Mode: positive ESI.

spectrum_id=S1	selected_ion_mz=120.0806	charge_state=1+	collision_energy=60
55.934  12%
72.937  3%
77.038  6% = C6H5+ loss of C2H5N
84.960  6%
90.948  2%
91.054  13% = C7H7+ loss of CH3N
93.070  12% = C7H9+ loss of HCN
95.049  11%
97.008  2%
102.046  2%
103.054  77% = C8H7+ loss of NH3
105.045  12%
106.004  2%
118.065  2%
120.081  100% = C8H10N+ precursor
END
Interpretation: The ion is C8H10N+. May be an in-source fragment. Retention 1.9 min.

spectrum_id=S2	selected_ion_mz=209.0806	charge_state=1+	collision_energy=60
55.018  11% = C3H3O+
65.039  17% = C5H5+
77.039  10% = C6H5+
78.046  28% = C6H6+•
79.054  14% = C6H7+
81.070  9% = C6H9+
89.039  30% = C7H5+
91.054  99% = C7H7+
93.070  20% = C7H9+
95.049  35% = C6H7O+
103.054  64% = C8H7+
105.034  17% = C7H5O+
105.045  34%
106.041  16% = C7H6O+•
107.049  19% = C7H7O+
117.034  17% = C8H5O+ loss of C3H8O3
119.049  21% = C8H7O+ loss of C3H6O3
121.065  56% = C8H9O+ loss of C3H4O3
131.049  46% = C9H7O+ loss of C2H6O3
134.036  27% = C8H6O2+•
145.028  8% = C9H5O2+ loss of C2H8O2
147.044  14% = C9H7O2+ loss of C2H6O2
148.052  28% = C9H8O2+•
149.060  60% = C9H9O2+ loss of C2H4O2
159.044  24% = C10H7O2+ loss of CH6O2
176.048  8%
177.055  100% = C10H9O3+ loss of CH4O
209.080  30% = C11H13O4+ precursor
END
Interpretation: The ion is C11H13O4+. Retention 1.9 min.
Structure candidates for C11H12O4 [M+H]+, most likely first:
- 0.28 Sinapaldehyde, COc1cc(C=CC=O)cc(OC)c1O
- 0.72 something else

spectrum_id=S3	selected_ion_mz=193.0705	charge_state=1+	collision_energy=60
55.018  6%
55.054  21% = C4H7+
57.034  2%
65.038  32% = C5H5+
67.054  34% = C5H7+
68.997  5% = C3HO2+
69.033  53% = C4H5O+
77.039  6%
83.049  100% = C5H7O+
85.028  14% = C4H5O2+
87.008  8% = C3H3O3+
93.033  16% = C6H5O+
95.049  79% = C6H7O+ loss of CH6O5
97.028  6% = C5H5O2+ loss of C2H8O4
101.060  3% = C5H9O2+ loss of C2H4O4
105.045  18%
105.070  3%
111.044  74% = C6H7O2+ loss of CH6O4
121.028  11% = C7H5O2+ loss of H8O4
129.054  49% = C6H9O3+ loss of CH2O2 + H2O
139.039  20% = C7H7O3+ loss of 3 H2O
147.065  17% = C6H11O4+ loss of CH2O2
157.049  10% = C7H9O4+ loss of 2 H2O
END
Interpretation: [M+H]+, C7H12O6, O=C(O)C1(O)CC(O)C(O)C(O)C1, Quinic acid [level 2]. (Organic oxygen compounds / Organooxygen compounds). Retention 2.0 min.

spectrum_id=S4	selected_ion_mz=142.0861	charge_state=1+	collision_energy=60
55.934  7%
56.942  16%
57.034  12% = C3H5O+ loss of C4H7NO
67.054  8% = C5H7+ loss of C2H5NO2
68.049  12% = C4H6N+ loss of C3H6O2
69.070  11% = C5H9+ loss of C2H3NO2
70.065  6% = C4H8N+ loss of C3H4O2
72.937  6%
79.054  27% = C6H7+ loss of CH5NO2
80.049  8% = C5H6N+ loss of C2H6O2
81.057  13%
81.070  15% = C6H9+ loss of CH3NO2
82.029  24% = C4H4NO+ loss of C3H8O
82.065  5% = C5H8N+ loss of C2H4O2
83.036  37%
86.060  22% = C4H8NO+ loss of C3H4O
94.065  6% = C6H8N+ loss of CH4O2
95.049  10% = C6H7O+ loss of CH5NO
96.044  97% = C5H6NO+ loss of C2H6O
96.081  32% = C6H10N+ loss of CH2O2
97.065  6% = C6H9O+ loss of CH3NO
105.045  4%
109.052  7%
111.068  10%
112.075  34% = C6H10NO+ loss of CH2O
113.964  11%
124.076  100% = C7H10NO+ loss of H2O
142.086  59% = C7H12NO2+ precursor
END
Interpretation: The ion is C7H12NO2+. Retention 2.0 min.

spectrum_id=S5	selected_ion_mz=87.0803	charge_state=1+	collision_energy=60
53.002  8%
59.049  7% = C3H7O+ loss of C2H4
69.034  20%
69.070  100% = C5H9+ loss of H2O
87.080  30% = C5H11O+ precursor
END
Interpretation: Ion C5H11O+, likely [M+H]+ of C5H10O; structure open. Retention 2.1 min.
Structure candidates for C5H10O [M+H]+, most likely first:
- 0.25 Cyclopentanol, OC1CCCC1
- 0.05 2-Methyltetrahydrofuran, CC1CCCO1
- 0.04 Isoprenol, C=C(C)CCO
- 0.03 Tetrahydropyran, C1CCOCC1
- 0.63 something else

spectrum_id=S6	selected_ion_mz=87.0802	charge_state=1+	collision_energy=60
53.002  6%
59.049  8% = C3H7O+ loss of C2H4
69.033  21%
69.070  100% = C5H9+ loss of H2O
87.080  25% = C5H11O+ precursor
END
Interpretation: Ion C5H11O+, likely [M+H]+ of C5H10O; structure open. Retention 1.9 min.
Structure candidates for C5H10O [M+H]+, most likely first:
- 0.25 Cyclopentanol, OC1CCCC1
- 0.05 2-Methyltetrahydrofuran, CC1CCCO1
- 0.04 Isoprenol, C=C(C)CCO
- 0.03 Tetrahydropyran, C1CCOCC1
- 0.63 something else

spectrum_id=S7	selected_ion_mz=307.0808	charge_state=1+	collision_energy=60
53.002  3%
65.039  6%
67.018  2%
68.997  6%
93.033  3%
95.049  4% = C6H7O+
103.054  2%
105.045  2%
107.049  6%
111.044  4% = C6H7O2+
121.028  4%
123.044  5% = C7H7O2+
131.049  4%
133.028  2% = C8H5O2+
135.044  3% = C8H7O2+
139.039  100% = C7H7O3+
151.039  3% = C8H7O3+
155.034  4%
159.044  4% = C10H7O2+
163.039  11% = C9H7O3+
169.049  2% = C8H9O4+
177.054  3% = C10H9O3+
181.049  3% = C9H9O4+
195.065  2% = C10H11O4+
223.060  2% = C11H11O5+ loss of C4H4O2
END
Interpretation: Formula C15H14O7, ion [M+H]+. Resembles Epigallocatechin (Oc1cc(O)c2c(c1)OC(c1cc(O)c(O)c(O)c1)C(O)C2) but not peak for peak; possibly an isomer. Class: Flavonoids. Retention 2.0 min.

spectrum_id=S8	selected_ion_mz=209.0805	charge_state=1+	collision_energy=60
55.935  9%
65.039  10% = C5H5+
77.038  12% = C6H5+
78.046  27% = C6H6+•
79.054  8% = C6H7+
89.038  28% = C7H5+
91.054  88% = C7H7+
93.070  17% = C7H9+
95.049  31% = C6H7O+
103.054  49% = C8H7+
105.034  19% = C7H5O+
105.044  38%
106.041  24% = C7H6O+•
107.049  18% = C7H7O+
107.085  9% = C8H11+
117.034  17% = C8H5O+ loss of C3H8O3
118.041  8%
119.049  15% = C8H7O+ loss of C3H6O3
121.065  44% = C8H9O+ loss of C3H4O3
131.049  44% = C9H7O+ loss of C2H6O3
134.036  36% = C8H6O2+•
135.044  16% = C8H7O2+ loss of C3H6O2
147.044  14% = C9H7O2+ loss of C2H6O2
148.052  29% = C9H8O2+•
149.060  70% = C9H9O2+ loss of C2H4O2
159.044  18% = C10H7O2+ loss of CH6O2
177.054  100% = C10H9O3+ loss of CH4O
209.081  32% = C11H13O4+ precursor
END
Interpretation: The ion is C11H13O4+. Retention 2.0 min.

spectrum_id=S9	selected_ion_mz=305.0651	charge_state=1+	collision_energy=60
53.002  6% = C3HO+
65.038  17% = C5H5+
67.018  8% = C4H3O+
67.054  14% = C5H7+
68.997  27% = C3HO2+
77.039  10% = C6H5+
81.033  39% = C5H5O+
91.054  11% = C7H7+
95.049  21% = C6H7O+
105.033  22% = C7H5O+
105.045  8%
109.028  36% = C6H5O2+
111.044  8% = C6H7O2+
121.028  15% = C7H5O2+
123.044  71% = C7H7O2+
127.039  31% = C6H7O3+
133.028  22% = C8H5O2+
139.039  100% = C7H7O3+
147.044  14% = C9H7O2+
149.024  7% = C8H5O3+
151.039  74% = C8H7O3+
155.034  42% = C7H7O4+
179.034  14% = C9H7O4+
213.055  9% = C13H9O3+ loss of C2H4O4
241.050  8% = C14H9O4+ loss of CH2O2 + H2O
247.060  6% = C13H11O5+ loss of C2H2O2
277.070  6% = C14H13O6+ loss of CO
287.056  13%
END
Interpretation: Ion C15H13O7+, likely [M+H]+ of C15H12O7; structure open. Retention 2.0 min.

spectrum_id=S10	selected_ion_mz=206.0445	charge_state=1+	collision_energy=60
51.940  3%
55.935  3%
59.990  3%
72.937  3%
77.039  6% = C6H5+
88.021  3%
90.034  3%
95.049  7%
104.050  9% = C7H6N+
105.033  5% = C7H5O+
105.045  9%
117.021  18%
118.029  7% = C7H4NO+ loss of C3H4O3
128.013  3%
130.039  3%
132.959  6%
144.008  18%
145.016  17%
146.024  5%
146.035  6%
160.039  32% = C9H6NO2+ loss of CH2O2
163.027  4%
163.978  3%
177.955  3%
187.917  6%
188.034  100% = C10H6NO3+ loss of H2O
192.029  4%
206.044  13% = C10H8NO4+ precursor
END
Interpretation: Ion C10H8NO4+, likely [M+H]+ of C10H7NO4; structure open. Retention 2.0 min.

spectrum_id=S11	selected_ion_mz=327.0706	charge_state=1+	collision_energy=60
51.023  4% = C4H3+
55.054  6% = C4H7+
65.039  5% = C5H5+
67.054  7% = C5H7+
69.033  5% = C4H5O+
79.018  35% = C5H3O+
81.033  16% = C5H5O+
83.049  12% = C5H7O+
91.054  3%
93.033  2%
95.049  7% = C6H7O+
97.028  6% = C5H5O2+
103.054  4%
105.045  3%
107.013  18%
109.028  10% = C6H5O2+
111.044  9% = C6H7O2+
120.081  6%
125.023  8% = C6H5O3+
127.039  13% = C6H7O3+
139.039  8% = C7H7O3+
143.034  11% = C6H7O4+
153.018  100% = C7H5O4+
153.029  17%
154.086  3%
171.029  10% = C7H7O5+
219.029  2%
263.848  2%
END
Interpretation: Ion C14H15O9+, likely [M+H]+ of C14H14O9; structure open. Retention 2.1 min.
Structure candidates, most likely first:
- 0.12 3-Galloylshikimic acid, O=C(O)C1=CC(OC(=O)c2cc(O)c(O)c(O)c2)C(O)C(O)C1 as [M+H]+
- 0.08 Theogallin, O=C(OC1CC(O)(C(=O)O)CC(O)C1O)c1cc(O)c(O)c(O)c1 as [M+H-H2O]+
- 0.03 O=C(O)C1=CC(O)C(OC(=O)c2cc(O)c(O)c(O)c2)C(O)C1 as [M+H]+
- 0.77 something else

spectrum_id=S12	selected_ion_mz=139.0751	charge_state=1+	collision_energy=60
55.054  5% = C4H7+ loss of C4H4O2
56.965  8%
60.986  9%
61.028  8% = C2H5O2+ loss of C6H6
65.038  30% = C5H5+ loss of C3H6O2
67.054  7% = C5H7+ loss of C3H4O2
77.038  11% = C6H5+ loss of C2H6O2
78.997  24%
79.054  100% = C6H7+ loss of C2H4O2
83.049  11% = C5H7O+ loss of C3H4O
84.960  53%
88.952  4%
91.054  23% = C7H7+ loss of CH4O2
93.013  4%
93.033  10% = C6H5O+ loss of C2H6O
93.070  53% = C7H9+ loss of CH2O2
95.049  36% = C6H7O+ loss of C2H4O
97.007  36%
97.065  32% = C6H9O+ loss of C2H2O
102.970  7%
105.045  30%
111.023  54%
111.044  17% = C6H7O2+ loss of C2H4
121.028  10%
121.040  3%
121.065  5% = C8H9O+ loss of H2O
125.039  3%
139.076  9% = C8H11O2+ precursor
END
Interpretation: The ion is C8H11O2+. Retention 2.0 min.

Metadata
Mass spectrometer: Thermo Q Exactive Orbitrap
Run type: pooled QC
Method: positive mode
This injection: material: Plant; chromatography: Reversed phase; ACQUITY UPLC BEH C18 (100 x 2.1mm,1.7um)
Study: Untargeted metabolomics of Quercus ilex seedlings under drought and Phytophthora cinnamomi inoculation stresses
